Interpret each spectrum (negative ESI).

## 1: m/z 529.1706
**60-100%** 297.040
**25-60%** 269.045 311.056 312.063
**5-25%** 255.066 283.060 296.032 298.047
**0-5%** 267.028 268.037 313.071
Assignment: Likely formula C27H30O11 ([M-H]-, ion C27H29O11-). (p = 0.96).
Ranked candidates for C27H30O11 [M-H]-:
C=C(C)C(O)Cc1c(O)cc(O)c2c(=O)c(OC3OC(C)C(O)C(O)C3O)c(-c3ccc(OC)cc3)oc12 21%
none of these 79%
Peaks:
255.066 = C15H11O4-
269.045 = C15H9O5-
283.060 = C16H11O5-
297.040 = C16H9O6-
311.056 = C17H11O6-
312.063 = C17H12O6-•

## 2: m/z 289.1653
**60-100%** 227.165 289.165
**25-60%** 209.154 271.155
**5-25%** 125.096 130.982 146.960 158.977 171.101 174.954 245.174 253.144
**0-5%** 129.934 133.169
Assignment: Ion formula C14H25O6-; adduct and structure open. (p = 1.00).
Peaks:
209.154 = C13H21O2- (loss of CH4O4)
227.165 = C13H23O3- (loss of CH2O3)
253.144 = C14H21O4- (loss of 2 H2O)
271.155 = C14H23O5- (loss of H2O)
289.165 = precursor

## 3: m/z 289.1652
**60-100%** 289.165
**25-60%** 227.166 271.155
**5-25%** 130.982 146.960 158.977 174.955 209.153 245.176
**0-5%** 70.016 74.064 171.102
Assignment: Ion formula C14H25O6-; adduct and structure open. (p = 1.00).
Peaks:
171.102 = C9H15O3- (loss of C5H10O3)
227.166 = C13H23O3- (loss of CH2O3)
245.176 = C13H25O4- (loss of CO2)
271.155 = C14H23O5- (loss of H2O)
289.165 = precursor

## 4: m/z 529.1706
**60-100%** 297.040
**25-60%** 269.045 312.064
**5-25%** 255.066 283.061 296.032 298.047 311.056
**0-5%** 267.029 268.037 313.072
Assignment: Likely formula C27H30O11 ([M-H]-, ion C27H29O11-). (p = 0.96).
Ranked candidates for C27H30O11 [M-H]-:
C=C(C)C(O)Cc1c(O)cc(O)c2c(=O)c(OC3OC(C)C(O)C(O)C3O)c(-c3ccc(OC)cc3)oc12 21%
none of these 79%
Peaks:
255.066 = C15H11O4-
269.045 = C15H9O5-
283.061 = C16H11O5-
297.040 = C16H9O6-
311.056 = C17H11O6-
312.064 = C17H12O6-•
313.072 = C17H13O6-

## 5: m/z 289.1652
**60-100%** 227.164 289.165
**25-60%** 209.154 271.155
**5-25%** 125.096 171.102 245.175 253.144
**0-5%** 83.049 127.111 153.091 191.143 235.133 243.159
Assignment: Ion formula C14H25O6-; adduct and structure open. Likely class: Fatty Acyls. (p = 1.00).
Peaks:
209.154 = C13H21O2- (loss of CH4O4)
227.164 = C13H23O3- (loss of CH2O3)
245.175 = C13H25O4- (loss of CO2)
253.144 = C14H21O4- (loss of 2 H2O)
271.155 = C14H23O5- (loss of H2O)
289.165 = precursor

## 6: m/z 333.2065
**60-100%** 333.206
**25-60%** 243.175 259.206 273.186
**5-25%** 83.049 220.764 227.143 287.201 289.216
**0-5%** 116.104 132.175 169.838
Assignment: Ion formula C20H29O4-; adduct and structure open. (p = 0.99).
Peaks:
243.175 = C17H23O- (loss of C3H6O3)
259.206 = C18H27O- (loss of C2H2O3)
273.186 = C18H25O2- (loss of C2H4O2)
287.201 = C19H27O2- (loss of CH2O2)
289.216 = C19H29O2- (loss of CO2)
333.206 = precursor

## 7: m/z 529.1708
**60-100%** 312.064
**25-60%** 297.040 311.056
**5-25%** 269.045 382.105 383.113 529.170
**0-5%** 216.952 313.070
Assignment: Likely formula C27H30O11 ([M-H]-, ion C27H29O11-). (p = 0.94).
Ranked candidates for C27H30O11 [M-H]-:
C=C(C)C(O)Cc1c(O)cc(O)c2c(=O)c(OC3OC(C)C(O)C(O)C3O)c(-c3ccc(OC)cc3)oc12 21%
none of these 79%
Peaks:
269.045 = C15H9O5-
297.040 = C16H9O6-
311.056 = C17H11O6-
312.064 = C17H12O6-•
383.113 = C21H19O7- (loss of C6H10O4)
529.170 = precursor

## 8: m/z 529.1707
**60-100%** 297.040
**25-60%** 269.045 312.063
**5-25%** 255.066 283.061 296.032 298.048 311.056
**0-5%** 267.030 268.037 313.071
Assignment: Likely formula C27H30O11 ([M-H]-, ion C27H29O11-). (p = 0.96).
Ranked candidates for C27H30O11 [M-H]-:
C=C(C)C(O)Cc1c(O)cc(O)c2c(=O)c(OC3OC(C)C(O)C(O)C3O)c(-c3ccc(OC)cc3)oc12 21%
none of these 79%
Peaks:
255.066 = C15H11O4-
269.045 = C15H9O5-
283.061 = C16H11O5-
297.040 = C16H9O6-
311.056 = C17H11O6-
312.063 = C17H12O6-•

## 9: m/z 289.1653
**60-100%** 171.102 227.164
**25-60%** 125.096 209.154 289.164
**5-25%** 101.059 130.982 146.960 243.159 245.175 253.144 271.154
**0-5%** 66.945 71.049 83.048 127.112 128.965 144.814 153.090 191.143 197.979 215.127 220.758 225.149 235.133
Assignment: Ion formula C14H25O6-; adduct and structure open. (p = 1.00).
Peaks:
171.102 = C9H15O3- (loss of C5H10O3)
227.164 = C13H23O3- (loss of CH2O3)
243.159 = C13H23O4- (loss of CH2O2)
245.175 = C13H25O4- (loss of CO2)
271.154 = C14H23O5- (loss of H2O)
289.164 = precursor

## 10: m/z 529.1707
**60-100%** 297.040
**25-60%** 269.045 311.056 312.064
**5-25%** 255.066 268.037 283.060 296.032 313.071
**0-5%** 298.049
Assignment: Likely formula C27H30O11 ([M-H]-, ion C27H29O11-). (p = 0.96).
Ranked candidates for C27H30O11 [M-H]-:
C=C(C)C(O)Cc1c(O)cc(O)c2c(=O)c(OC3OC(C)C(O)C(O)C3O)c(-c3ccc(OC)cc3)oc12 21%
none of these 79%
Peaks:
255.066 = C15H11O4-
269.045 = C15H9O5-
283.060 = C16H11O5-
297.040 = C16H9O6-
311.056 = C17H11O6-
312.064 = C17H12O6-•

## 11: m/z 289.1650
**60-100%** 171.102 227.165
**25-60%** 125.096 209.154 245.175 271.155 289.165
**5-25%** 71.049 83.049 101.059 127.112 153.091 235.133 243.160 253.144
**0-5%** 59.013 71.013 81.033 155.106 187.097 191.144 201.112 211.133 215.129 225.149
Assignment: Ion formula C14H25O6-; adduct and structure open. (p = 1.00).
Peaks:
153.091 = C9H13O2- (loss of C5H12O4)
191.144 = C13H19O- (loss of CH6O5)
209.154 = C13H21O2- (loss of CH4O4)
215.129 = C11H19O4- (loss of C3H6O2)
225.149 = C13H21O3- (loss of CH2O2 + H2O)
227.165 = C13H23O3- (loss of CH2O3)
235.133 = C14H19O3- (loss of 3 H2O)
243.160 = C13H23O4- (loss of CH2O2)
245.175 = C13H25O4- (loss of CO2)
253.144 = C14H21O4- (loss of 2 H2O)
271.155 = C14H23O5- (loss of H2O)
289.165 = precursor

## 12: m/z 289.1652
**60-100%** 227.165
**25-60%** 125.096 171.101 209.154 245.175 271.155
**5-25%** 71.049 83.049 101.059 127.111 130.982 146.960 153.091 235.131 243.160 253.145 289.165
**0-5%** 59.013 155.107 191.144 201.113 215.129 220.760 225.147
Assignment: Ion formula C14H25O6-; adduct and structure open. (p = 1.00).
Peaks:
227.165 = C13H23O3- (loss of CH2O3)
243.160 = C13H23O4- (loss of CH2O2)
245.175 = C13H25O4- (loss of CO2)
253.145 = C14H21O4- (loss of 2 H2O)
271.155 = C14H23O5- (loss of H2O)
289.165 = precursor

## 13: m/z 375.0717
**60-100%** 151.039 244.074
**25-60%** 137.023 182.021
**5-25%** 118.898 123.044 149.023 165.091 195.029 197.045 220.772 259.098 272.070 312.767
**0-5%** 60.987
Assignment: Likely formula C18H16O9 ([M-H]-, ion C18H15O9-). Likely class: Benzene and substituted derivatives. (p = 0.97).
Ranked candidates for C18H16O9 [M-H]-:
COc1cc(C(=O)O)c(O)c(Oc2c(C=O)c(O)cc(C)c2C(=O)O)c1C 16%
COc1cc(C(=O)O)c(Oc2c(C=O)c(O)cc(C)c2C(=O)O)c(O)c1C 12%
none of these 72%
Peaks:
149.023 = C8H5O3-
182.021 = C8H6O5-•
197.045 = C9H9O5- (loss of C9H6O4)
244.074 = C14H12O4-•
259.098 = C15H15O4- (loss of C3O5)

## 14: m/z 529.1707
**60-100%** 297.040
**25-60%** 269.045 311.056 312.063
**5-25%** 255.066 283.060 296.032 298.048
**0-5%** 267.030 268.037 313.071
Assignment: Likely formula C27H30O11 ([M-H]-, ion C27H29O11-). (p = 0.96).
Ranked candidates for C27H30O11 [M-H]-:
C=C(C)C(O)Cc1c(O)cc(O)c2c(=O)c(OC3OC(C)C(O)C(O)C3O)c(-c3ccc(OC)cc3)oc12 21%
none of these 79%
Peaks:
255.066 = C15H11O4-
269.045 = C15H9O5-
283.060 = C16H11O5-
297.040 = C16H9O6-
311.056 = C17H11O6-
312.063 = C17H12O6-•

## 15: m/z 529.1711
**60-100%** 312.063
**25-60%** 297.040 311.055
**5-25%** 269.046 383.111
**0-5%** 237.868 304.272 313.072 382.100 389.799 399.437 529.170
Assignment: Likely formula C27H30O11 ([M-H]-, ion C27H29O11-). (p = 0.93).
Ranked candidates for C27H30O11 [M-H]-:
C=C(C)C(O)Cc1c(O)cc(O)c2c(=O)c(OC3OC(C)C(O)C(O)C3O)c(-c3ccc(OC)cc3)oc12 21%
none of these 79%
Peaks:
269.046 = C15H9O5-
297.040 = C16H9O6-
311.055 = C17H11O6-
312.063 = C17H12O6-•
313.072 = C17H13O6-
529.170 = precursor

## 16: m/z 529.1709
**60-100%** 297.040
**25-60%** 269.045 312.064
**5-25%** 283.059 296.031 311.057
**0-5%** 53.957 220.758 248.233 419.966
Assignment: Likely formula C27H30O11 ([M-H]-, ion C27H29O11-). (p = 0.95).
Ranked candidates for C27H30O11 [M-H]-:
C=C(C)C(O)Cc1c(O)cc(O)c2c(=O)c(OC3OC(C)C(O)C(O)C3O)c(-c3ccc(OC)cc3)oc12 21%
none of these 79%
Peaks:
269.045 = C15H9O5-
297.040 = C16H9O6-
311.057 = C17H11O6-
312.064 = C17H12O6-•

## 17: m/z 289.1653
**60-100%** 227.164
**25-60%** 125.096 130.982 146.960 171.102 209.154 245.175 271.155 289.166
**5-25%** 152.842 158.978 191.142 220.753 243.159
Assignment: Ion formula C14H25O6-; adduct and structure open. (p = 1.00).
Peaks:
209.154 = C13H21O2- (loss of CH4O4)
227.164 = C13H23O3- (loss of CH2O3)
245.175 = C13H25O4- (loss of CO2)
271.155 = C14H23O5- (loss of H2O)
289.166 = precursor

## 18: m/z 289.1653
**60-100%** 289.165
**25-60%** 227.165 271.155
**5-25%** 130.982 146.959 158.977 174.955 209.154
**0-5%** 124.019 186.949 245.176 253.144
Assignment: Ion formula C14H25O6-; adduct and structure open. (p = 1.00).
Peaks:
227.165 = C13H23O3- (loss of CH2O3)
245.176 = C13H25O4- (loss of CO2)
253.144 = C14H21O4- (loss of 2 H2O)
271.155 = C14H23O5- (loss of H2O)
289.165 = precursor

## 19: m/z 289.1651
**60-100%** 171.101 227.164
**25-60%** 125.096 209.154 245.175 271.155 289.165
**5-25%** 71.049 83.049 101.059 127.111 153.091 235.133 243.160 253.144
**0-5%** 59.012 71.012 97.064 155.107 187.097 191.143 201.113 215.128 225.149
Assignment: Ion formula C14H25O6-; adduct and structure open. Likely class: Fatty Acyls. (p = 1.00).
Peaks:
225.149 = C13H21O3- (loss of CH2O2 + H2O)
227.164 = C13H23O3- (loss of CH2O3)
235.133 = C14H19O3- (loss of 3 H2O)
243.160 = C13H23O4- (loss of CH2O2)
245.175 = C13H25O4- (loss of CO2)
253.144 = C14H21O4- (loss of 2 H2O)
271.155 = C14H23O5- (loss of H2O)
289.165 = precursor

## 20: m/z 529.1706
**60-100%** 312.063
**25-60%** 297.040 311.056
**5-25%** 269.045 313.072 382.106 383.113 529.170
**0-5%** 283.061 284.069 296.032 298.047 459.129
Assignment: Likely formula C27H30O11 ([M-H]-, ion C27H29O11-). (p = 0.95).
Ranked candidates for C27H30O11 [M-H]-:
C=C(C)C(O)Cc1c(O)cc(O)c2c(=O)c(OC3OC(C)C(O)C(O)C3O)c(-c3ccc(OC)cc3)oc12 21%
none of these 79%
Peaks:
269.045 = C15H9O5-
297.040 = C16H9O6-
311.056 = C17H11O6-
312.063 = C17H12O6-•
313.072 = C17H13O6-
383.113 = C21H19O7- (loss of C6H10O4)
529.170 = precursor
